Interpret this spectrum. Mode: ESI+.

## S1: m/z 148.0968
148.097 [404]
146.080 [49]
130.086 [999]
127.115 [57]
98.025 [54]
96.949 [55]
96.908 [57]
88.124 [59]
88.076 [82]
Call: The ion is C6H14NO3+. RT 2.5 min.
Peaks: 88.076 C4H10NO+ (loss of C2H4O2); 130.086 C6H12NO2+ (loss of H2O); 148.097 C6H14NO3+ (precursor)

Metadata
Organism or sample type: Komagataella phaffii
Instrument: Q Exactive HF
Carbon isotope: 12C (unlabelled)
Method: HILIC BEH Amide, positive mode, ddMS2, Q Exactive HF
Data set: Komagataella phaffii metabolites BEH Amide 10mM HCOONH4 15min
